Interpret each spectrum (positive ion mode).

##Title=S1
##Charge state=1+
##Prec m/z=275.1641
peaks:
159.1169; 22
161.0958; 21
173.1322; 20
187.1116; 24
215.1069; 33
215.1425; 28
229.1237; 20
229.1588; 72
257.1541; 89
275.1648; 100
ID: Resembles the [M+H]+ spectrum of parthenolide (C=C1C(=O)OC2C1CCC(C)=CCCC1(C)OC21, m/z 249.1485); the precursor differs by +C2H2. Likely C17H22O3, observed as [M+H]+. The scaffold is a hypothesis. Retention 532 s.
Annotated peaks: m/z 159.1169 C12H15+; m/z 161.0958 C11H13O+; m/z 173.1322 C13H17+; m/z 187.1116 C13H15O+ (loss of C4H8O2); m/z 215.1069 C14H15O2+ (loss of C3H8O); m/z 229.1237 C15H17O2+ (loss of C2H6O); m/z 229.1588 C16H21O+ (loss of CH2O2); m/z 257.1541 C17H21O2+ (loss of H2O); m/z 275.1648 C17H23O3+ precursor

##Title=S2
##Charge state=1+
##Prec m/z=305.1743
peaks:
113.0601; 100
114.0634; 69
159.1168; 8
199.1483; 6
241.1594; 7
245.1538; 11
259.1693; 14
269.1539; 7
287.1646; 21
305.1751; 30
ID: Composition C18H25O4+; not identified further. Retention 516 s.
Annotated peaks: m/z 113.0601 C6H9O2+; m/z 159.1168 C12H15+; m/z 199.1483 C15H19+; m/z 241.1594 C17H21O+ (loss of CH2O2 + H2O); m/z 245.1538 C16H21O2+ (loss of C2H4O2); m/z 259.1693 C17H23O2+ (loss of CH2O2); m/z 269.1539 C18H21O2+ (loss of 2 H2O); m/z 287.1646 C18H23O3+ (loss of H2O); m/z 305.1751 C18H25O4+ precursor

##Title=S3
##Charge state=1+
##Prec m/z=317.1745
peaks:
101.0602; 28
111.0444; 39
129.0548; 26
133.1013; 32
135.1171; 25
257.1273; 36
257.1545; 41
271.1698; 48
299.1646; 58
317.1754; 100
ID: Composition C19H25O4+; not identified further. Retention 509 s.
Annotated peaks: m/z 101.0602 C5H9O2+; m/z 111.0444 C6H7O2+; m/z 129.0548 C6H9O3+; m/z 133.1013 C10H13+; m/z 135.1171 C10H15+; m/z 257.1545 C17H21O2+ (loss of C2H4O2); m/z 271.1698 C18H23O2+ (loss of CH2O2); m/z 299.1646 C19H23O3+ (loss of H2O); m/z 317.1754 C19H25O4+ precursor

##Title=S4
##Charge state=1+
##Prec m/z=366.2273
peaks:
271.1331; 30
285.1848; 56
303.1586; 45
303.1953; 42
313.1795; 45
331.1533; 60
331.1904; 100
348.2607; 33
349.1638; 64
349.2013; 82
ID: Likely formula C20H28O5 ([M+NH4]+, ion C20H32NO5+). Retention 508 s.
Annotated peaks: m/z 271.1331 C17H19O3+ (loss of C3H13NO2); m/z 285.1848 C19H25O2+ (loss of CH7NO3); m/z 303.1953 C19H27O3+ (loss of CH5NO2); m/z 331.1904 C20H27O4+ (loss of H2O + NH3); m/z 349.2013 C20H29O5+ (loss of NH3)

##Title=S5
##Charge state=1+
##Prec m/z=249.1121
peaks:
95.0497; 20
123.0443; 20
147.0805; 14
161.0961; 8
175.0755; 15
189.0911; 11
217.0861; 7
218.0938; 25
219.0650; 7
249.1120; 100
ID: Composition C14H17O4+; not identified further. Retention 530 s.
Annotated peaks: m/z 95.0497 C6H7O+; m/z 123.0443 C7H7O2+; m/z 147.0805 C10H11O+; m/z 161.0961 C11H13O+ (loss of C3H4O3); m/z 175.0755 C11H11O2+ (loss of C3H6O2); m/z 189.0911 C12H13O2+ (loss of C2H4O2); m/z 217.0861 C13H13O3+ (loss of CH4O); m/z 218.0938 C13H14O3+•; m/z 219.0650 C12H11O4+ (loss of C2H6); m/z 249.1120 C14H17O4+ precursor

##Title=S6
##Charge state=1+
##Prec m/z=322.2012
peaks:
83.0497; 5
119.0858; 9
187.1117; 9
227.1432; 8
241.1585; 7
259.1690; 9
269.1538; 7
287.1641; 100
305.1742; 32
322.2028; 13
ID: Likely formula C18H24O4 ([M+NH4]+, ion C18H28NO4+). Retention 507 s.
Structure candidates for C18H24O4 [M+NH4]+, most likely first: CC1=CC(=O)C(C)(CCC(=O)O)C2C3CC4CC12CC4(C)O3, p=14%; CC(C=CC1(O)C(C)=C(C2CC2)C(=O)CC1(C)C)=CC(=O)O, p=13%; C=CCC1=C(C)C(O)(C=CC(C)=CC(=O)O)C(C)(C)CC1=O, p=6%; CC12CCC34CC3(CC(=O)O)C(=O)CCC4C1(C)CCC2=O, p=6%; something else, p=61%
Annotated peaks: m/z 83.0497 C5H7O+; m/z 119.0858 C9H11+; m/z 187.1117 C13H15O+; m/z 227.1432 C16H19O+ (loss of C2H9NO3); m/z 241.1585 C17H21O+ (loss of CH7NO3); m/z 259.1690 C17H23O2+ (loss of CH5NO2); m/z 269.1538 C18H21O2+ (loss of 2 H2O + NH3); m/z 287.1641 C18H23O3+ (loss of H2O + NH3); m/z 322.2028 C18H28NO4+ precursor

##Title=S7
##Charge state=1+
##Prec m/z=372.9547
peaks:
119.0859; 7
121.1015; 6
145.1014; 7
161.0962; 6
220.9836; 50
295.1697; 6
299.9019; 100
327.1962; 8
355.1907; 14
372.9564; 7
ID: Likely formula C13H14Br2N2O ([M+H]+, ion C13H15Br2N2O+). Likely class: Indoles and derivatives. Retention 537 s.
Annotated peaks: m/z 119.0859 C9H11+; m/z 121.1015 C9H13+; m/z 161.0962 C11H13O+; m/z 220.9836 C10H8BrN+•; m/z 299.9019 C10H8Br2N+ (loss of C3H7NO); m/z 372.9564 C13H15Br2N2O+ precursor

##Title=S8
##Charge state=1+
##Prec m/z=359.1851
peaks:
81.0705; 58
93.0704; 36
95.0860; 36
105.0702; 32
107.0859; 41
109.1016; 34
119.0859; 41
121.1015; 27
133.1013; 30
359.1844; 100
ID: Composition C21H27O5+; not identified further. Retention 524 s.
Annotated peaks: m/z 81.0705 C6H9+; m/z 93.0704 C7H9+; m/z 95.0860 C7H11+; m/z 105.0702 C8H9+; m/z 107.0859 C8H11+; m/z 109.1016 C8H13+; m/z 119.0859 C9H11+; m/z 121.1015 C9H13+; m/z 133.1013 C10H13+; m/z 359.1844 C21H27O5+ precursor

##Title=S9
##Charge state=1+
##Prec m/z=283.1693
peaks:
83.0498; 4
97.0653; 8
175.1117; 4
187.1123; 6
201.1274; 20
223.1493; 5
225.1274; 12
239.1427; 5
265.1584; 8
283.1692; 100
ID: Composition C19H23O2+; not identified further. Retention 535 s.
Annotated peaks: m/z 83.0498 C5H7O+; m/z 97.0653 C6H9O+; m/z 175.1117 C12H15O+; m/z 187.1123 C13H15O+ (loss of C6H8O); m/z 201.1274 C14H17O+ (loss of C5H6O); m/z 223.1493 C17H19+ (loss of C2H4O2); m/z 225.1274 C16H17O+ (loss of C3H6O); m/z 283.1692 C19H23O2+ precursor

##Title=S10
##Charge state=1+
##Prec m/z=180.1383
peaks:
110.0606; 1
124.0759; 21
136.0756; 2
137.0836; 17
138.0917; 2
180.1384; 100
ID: Composition C11H18NO+; not identified further. Retention 521 s.
Annotated peaks: m/z 110.0606 C6H8NO+ (loss of C5H10); m/z 124.0759 C7H10NO+ (loss of C4H8); m/z 136.0756 C8H10NO+ (loss of C3H8); m/z 137.0836 C8H11NO+•; m/z 138.0917 C8H12NO+ (loss of C3H6); m/z 180.1384 C11H18NO+ precursor

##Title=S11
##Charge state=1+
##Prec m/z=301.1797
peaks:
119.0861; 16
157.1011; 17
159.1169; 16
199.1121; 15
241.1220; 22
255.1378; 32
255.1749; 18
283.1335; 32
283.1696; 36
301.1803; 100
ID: Composition C19H25O3+; not identified further. Retention 513 s.
Annotated peaks: m/z 119.0861 C9H11+; m/z 157.1011 C12H13+; m/z 159.1169 C12H15+; m/z 199.1121 C14H15O+; m/z 241.1220 C16H17O2+ (loss of C3H8O); m/z 255.1378 C17H19O2+ (loss of C2H6O); m/z 255.1749 C18H23O+ (loss of CH2O2); m/z 283.1696 C19H23O2+ (loss of H2O); m/z 301.1803 C19H25O3+ precursor

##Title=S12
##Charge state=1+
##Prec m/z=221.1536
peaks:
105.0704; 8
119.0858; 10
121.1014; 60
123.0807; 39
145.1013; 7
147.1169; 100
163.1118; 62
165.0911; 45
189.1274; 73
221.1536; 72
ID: Composition C14H21O2+; not identified further. Retention 536 s.
Annotated peaks: m/z 105.0704 C8H9+; m/z 119.0858 C9H11+; m/z 121.1014 C9H13+; m/z 123.0807 C8H11O+ (loss of C6H10O); m/z 147.1169 C11H15+ (loss of C3H6O2); m/z 163.1118 C11H15O+ (loss of C3H6O); m/z 165.0911 C10H13O2+ (loss of C4H8); m/z 189.1274 C13H17O+ (loss of CH4O); m/z 221.1536 C14H21O2+ precursor

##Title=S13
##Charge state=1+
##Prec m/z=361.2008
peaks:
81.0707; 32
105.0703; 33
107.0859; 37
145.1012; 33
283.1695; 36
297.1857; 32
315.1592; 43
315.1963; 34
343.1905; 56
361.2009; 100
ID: Composition C21H29O5+; not identified further. Retention 535 s.
Annotated peaks: m/z 81.0707 C6H9+; m/z 105.0703 C8H9+; m/z 107.0859 C8H11+; m/z 283.1695 C19H23O2+ (loss of C2H6O3); m/z 297.1857 C20H25O2+ (loss of CH2O2 + H2O); m/z 315.1592 C19H23O4+ (loss of C2H6O); m/z 315.1963 C20H27O3+ (loss of CH2O2); m/z 343.1905 C21H27O4+ (loss of H2O); m/z 361.2009 C21H29O5+ precursor

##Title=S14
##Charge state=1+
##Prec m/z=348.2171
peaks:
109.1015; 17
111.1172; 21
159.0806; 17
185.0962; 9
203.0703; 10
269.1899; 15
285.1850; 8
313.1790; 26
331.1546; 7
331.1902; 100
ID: Likely formula C20H26O4 ([M+NH4]+, ion C20H30NO4+). Retention 536 s.
Annotated peaks: m/z 109.1015 C8H13+; m/z 111.1172 C8H15+; m/z 159.0806 C11H11O+; m/z 185.0962 C13H13O+; m/z 203.0703 C12H11O3+; m/z 269.1899 C19H25O+ (loss of CH5NO3); m/z 285.1850 C19H25O2+ (loss of CH5NO2); m/z 331.1902 C20H27O4+ (loss of NH3)

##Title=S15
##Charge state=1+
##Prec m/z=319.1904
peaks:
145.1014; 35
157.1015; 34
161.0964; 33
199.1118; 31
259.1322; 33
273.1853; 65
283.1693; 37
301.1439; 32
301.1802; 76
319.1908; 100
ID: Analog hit: parthenolide | C=C1C(=O)OC2C1CCC(C)=CCCC1(C)OC21 | [M+H]+ | delta +70.0419 | +C4H6O. That gives C19H26O4 ([M+H]+). Treat the relationship as a lead only. Retention 536 s.
Annotated peaks: m/z 157.1015 C12H13+; m/z 161.0964 C11H13O+; m/z 199.1118 C14H15O+; m/z 273.1853 C18H25O2+ (loss of CH2O2); m/z 283.1693 C19H23O2+ (loss of 2 H2O); m/z 301.1802 C19H25O3+ (loss of H2O); m/z 319.1908 C19H27O4+ precursor

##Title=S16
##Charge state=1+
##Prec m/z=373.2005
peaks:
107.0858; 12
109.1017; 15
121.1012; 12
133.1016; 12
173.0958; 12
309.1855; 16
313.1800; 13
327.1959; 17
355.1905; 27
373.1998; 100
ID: Composition C22H29O5+; not identified further. Retention 528 s.
Annotated peaks: m/z 107.0858 C8H11+; m/z 109.1017 C8H13+; m/z 121.1012 C9H13+; m/z 133.1016 C10H13+; m/z 309.1855 C21H25O2+ (loss of CH2O2 + H2O); m/z 313.1800 C20H25O3+ (loss of C2H4O2); m/z 327.1959 C21H27O3+ (loss of CH2O2); m/z 355.1905 C22H27O4+ (loss of H2O); m/z 373.1998 C22H29O5+ precursor

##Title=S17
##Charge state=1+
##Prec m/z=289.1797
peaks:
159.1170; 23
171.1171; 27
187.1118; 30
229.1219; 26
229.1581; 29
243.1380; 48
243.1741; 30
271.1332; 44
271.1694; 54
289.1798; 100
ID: Composition C18H25O3+; not identified further. Retention 508 s.
Annotated peaks: m/z 159.1170 C12H15+; m/z 171.1171 C13H15+; m/z 187.1118 C13H15O+; m/z 243.1380 C16H19O2+ (loss of C2H6O); m/z 243.1741 C17H23O+ (loss of CH2O2); m/z 271.1694 C18H23O2+ (loss of H2O); m/z 289.1798 C18H25O3+ precursor

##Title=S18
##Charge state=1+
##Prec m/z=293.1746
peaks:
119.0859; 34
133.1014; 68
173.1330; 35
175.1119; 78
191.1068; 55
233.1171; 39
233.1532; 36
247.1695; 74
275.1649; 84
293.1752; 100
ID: Level 3: related to the [M+H]+ ion of parthenolide, C=C1C(=O)OC2C1CCC(C)=CCCC1(C)OC21, with +C2H4O (+44.0262 Da). Likely C17H24O4, observed as [M+H]+. The formula is firmer than the structure. Retention 523 s.
Annotated peaks: m/z 119.0859 C9H11+; m/z 133.1014 C10H13+; m/z 175.1119 C12H15O+; m/z 191.1068 C12H15O2+; m/z 233.1171 C14H17O3+ (loss of C3H8O); m/z 247.1695 C16H23O2+ (loss of CH2O2); m/z 275.1649 C17H23O3+ (loss of H2O); m/z 293.1752 C17H25O4+ precursor

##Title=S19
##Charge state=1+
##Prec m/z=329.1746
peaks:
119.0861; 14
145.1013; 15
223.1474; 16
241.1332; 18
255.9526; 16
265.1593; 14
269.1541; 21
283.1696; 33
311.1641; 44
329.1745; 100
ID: Composition C20H25O4+; not identified further. Retention 528 s.
Annotated peaks: m/z 119.0861 C9H11+; m/z 265.1593 C19H21O+ (loss of CH2O2 + H2O); m/z 269.1541 C18H21O2+ (loss of C2H4O2); m/z 283.1696 C19H23O2+ (loss of CH2O2); m/z 311.1641 C20H23O3+ (loss of H2O); m/z 329.1745 C20H25O4+ precursor

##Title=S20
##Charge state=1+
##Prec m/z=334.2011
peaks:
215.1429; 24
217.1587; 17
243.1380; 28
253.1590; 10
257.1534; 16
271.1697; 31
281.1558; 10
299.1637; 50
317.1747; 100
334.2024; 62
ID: Likely formula C19H24O4 ([M+NH4]+, ion C19H28NO4+). Retention 520 s.
Annotated peaks: m/z 215.1429 C15H19O+; m/z 217.1587 C15H21O+; m/z 243.1380 C16H19O2+ (loss of C3H9NO2); m/z 253.1590 C18H21O+ (loss of CH7NO3); m/z 257.1534 C17H21O2+ (loss of C2H7NO2); m/z 271.1697 C18H23O2+ (loss of CH5NO2); m/z 317.1747 C19H25O4+ (loss of NH3); m/z 334.2024 C19H28NO4+ precursor

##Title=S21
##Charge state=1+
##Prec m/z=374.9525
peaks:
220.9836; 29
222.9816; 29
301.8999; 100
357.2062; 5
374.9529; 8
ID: No confident match or formula. Retention 537 s.

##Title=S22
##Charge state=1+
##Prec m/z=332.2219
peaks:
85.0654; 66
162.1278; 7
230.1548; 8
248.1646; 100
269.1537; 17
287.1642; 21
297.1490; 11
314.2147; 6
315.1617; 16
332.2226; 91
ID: Composition C20H30NO3+; not identified further. Retention 509 s.
Annotated peaks: m/z 85.0654 C5H9O+; m/z 162.1278 C11H16N+; m/z 230.1548 C15H20NO+; m/z 248.1646 C15H22NO2+ (loss of C5H8O); m/z 269.1537 C18H21O2+ (loss of C2H9NO); m/z 287.1642 C18H23O3+ (loss of C2H7N); m/z 332.2226 C20H30NO3+ precursor

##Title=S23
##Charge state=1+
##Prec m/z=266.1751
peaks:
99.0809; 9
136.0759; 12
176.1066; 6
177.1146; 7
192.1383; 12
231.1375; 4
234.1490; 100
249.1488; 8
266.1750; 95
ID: Composition C15H24NO3+; not identified further. Retention 510 s.
Annotated peaks: m/z 99.0809 C6H11O+; m/z 136.0759 C8H10NO+; m/z 176.1066 C11H14NO+ (loss of C4H10O2); m/z 192.1383 C12H18NO+ (loss of C3H6O2); m/z 234.1490 C14H20NO2+ (loss of CH4O); m/z 249.1488 C15H21O3+ (loss of NH3); m/z 266.1750 C15H24NO3+ precursor

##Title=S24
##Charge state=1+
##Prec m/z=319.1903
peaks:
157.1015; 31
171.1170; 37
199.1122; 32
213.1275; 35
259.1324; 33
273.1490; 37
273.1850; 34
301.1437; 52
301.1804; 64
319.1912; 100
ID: Composition C19H27O4+; not identified further. Retention 509 s.
Annotated peaks: m/z 157.1015 C12H13+; m/z 171.1170 C13H15+; m/z 199.1122 C14H15O+; m/z 213.1275 C15H17O+; m/z 273.1490 C17H21O3+ (loss of C2H6O); m/z 273.1850 C18H25O2+ (loss of CH2O2); m/z 301.1804 C19H25O3+ (loss of H2O); m/z 319.1912 C19H27O4+ precursor

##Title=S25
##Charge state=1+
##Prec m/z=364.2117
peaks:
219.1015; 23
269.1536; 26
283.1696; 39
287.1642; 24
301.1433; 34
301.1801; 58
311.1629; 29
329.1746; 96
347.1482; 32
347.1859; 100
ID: Likely formula C20H26O5 ([M+NH4]+, ion C20H30NO5+). Retention 529 s.
Annotated peaks: m/z 219.1015 C13H15O3+; m/z 269.1536 C18H21O2+ (loss of C2H9NO3); m/z 283.1696 C19H23O2+ (loss of CH7NO3); m/z 287.1642 C18H23O3+ (loss of C2H7NO2); m/z 301.1433 C18H21O4+ (loss of C2H9NO); m/z 301.1801 C19H25O3+ (loss of CH5NO2); m/z 329.1746 C20H25O4+ (loss of H2O + NH3); m/z 347.1859 C20H27O5+ (loss of NH3)

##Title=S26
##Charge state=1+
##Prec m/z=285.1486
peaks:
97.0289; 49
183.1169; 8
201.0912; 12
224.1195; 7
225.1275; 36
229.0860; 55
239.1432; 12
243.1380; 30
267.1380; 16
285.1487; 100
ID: Composition C18H21O3+; not identified further. Retention 511 s.
Annotated peaks: m/z 97.0289 C5H5O2+; m/z 183.1169 C14H15+; m/z 201.0912 C13H13O2+ (loss of C5H8O); m/z 224.1195 C16H16O+•; m/z 225.1275 C16H17O+ (loss of C2H4O2); m/z 229.0860 C14H13O3+ (loss of C4H8); m/z 239.1432 C17H19O+ (loss of CH2O2); m/z 243.1380 C16H19O2+ (loss of C2H2O); m/z 267.1380 C18H19O2+ (loss of H2O); m/z 285.1487 C18H21O3+ precursor

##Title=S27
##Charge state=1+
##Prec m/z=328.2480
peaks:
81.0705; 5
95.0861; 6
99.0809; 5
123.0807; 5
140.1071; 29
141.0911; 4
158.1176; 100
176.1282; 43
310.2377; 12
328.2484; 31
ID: C18H33NO4, [M+H]+: CC(C)CC1NC(=O)CCCCCCCC(C)OC(=O)CC1O or an isomer (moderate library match). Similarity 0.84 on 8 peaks. Retention 533 s.
Annotated peaks: m/z 123.0807 C8H11O+; m/z 140.1071 C8H14NO+; m/z 158.1176 C8H16NO2+; m/z 176.1282 C8H18NO3+; m/z 310.2377 C18H32NO3+ (loss of H2O); m/z 328.2484 C18H34NO4+ precursor

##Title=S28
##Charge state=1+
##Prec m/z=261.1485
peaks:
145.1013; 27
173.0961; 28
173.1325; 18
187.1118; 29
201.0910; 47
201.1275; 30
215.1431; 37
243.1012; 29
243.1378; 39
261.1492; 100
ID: Composition C16H21O3+; not identified further. Retention 517 s.
Annotated peaks: m/z 173.1325 C13H17+ (loss of C3H4O3); m/z 187.1118 C13H15O+ (loss of C3H6O2); m/z 201.0910 C13H13O2+ (loss of C3H8O); m/z 201.1275 C14H17O+ (loss of C2H4O2); m/z 215.1431 C15H19O+ (loss of CH2O2); m/z 243.1378 C16H19O2+ (loss of H2O); m/z 261.1492 C16H21O3+ precursor

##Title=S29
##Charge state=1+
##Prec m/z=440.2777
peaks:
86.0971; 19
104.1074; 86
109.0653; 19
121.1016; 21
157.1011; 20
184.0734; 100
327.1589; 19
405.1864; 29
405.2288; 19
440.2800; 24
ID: lysophosphatidylcholine; LPC 12:0; C20H42NO7P; [M+H]+. Retention 530 s.
Annotated peaks: m/z 86.0971 C5H12N+; m/z 104.1074 C5H14NO+; m/z 109.0653 C7H9O+; m/z 121.1016 C9H13+; m/z 157.1011 C12H13+; m/z 184.0734 C5H15NO4P+; m/z 440.2800 C20H43NO7P+ precursor

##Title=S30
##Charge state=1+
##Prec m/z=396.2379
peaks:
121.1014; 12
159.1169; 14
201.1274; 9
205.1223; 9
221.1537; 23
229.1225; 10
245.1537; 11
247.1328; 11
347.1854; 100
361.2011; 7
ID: Likely formula C21H30O6 ([M+NH4]+, ion C21H34NO6+). Retention 515 s.
Annotated peaks: m/z 121.1014 C9H13+; m/z 159.1169 C12H15+; m/z 201.1274 C14H17O+; m/z 205.1223 C13H17O2+; m/z 221.1537 C14H21O2+; m/z 245.1537 C16H21O2+; m/z 247.1328 C15H19O3+; m/z 347.1854 C20H27O5+ (loss of CH7NO); m/z 361.2011 C21H29O5+ (loss of H2O + NH3)

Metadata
Source given for the study: environmental samples
Instrument: Q Exactive
Preparation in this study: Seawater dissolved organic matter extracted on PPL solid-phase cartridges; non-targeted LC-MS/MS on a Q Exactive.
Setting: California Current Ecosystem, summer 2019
Extract: PPL solid-phase extraction
Material: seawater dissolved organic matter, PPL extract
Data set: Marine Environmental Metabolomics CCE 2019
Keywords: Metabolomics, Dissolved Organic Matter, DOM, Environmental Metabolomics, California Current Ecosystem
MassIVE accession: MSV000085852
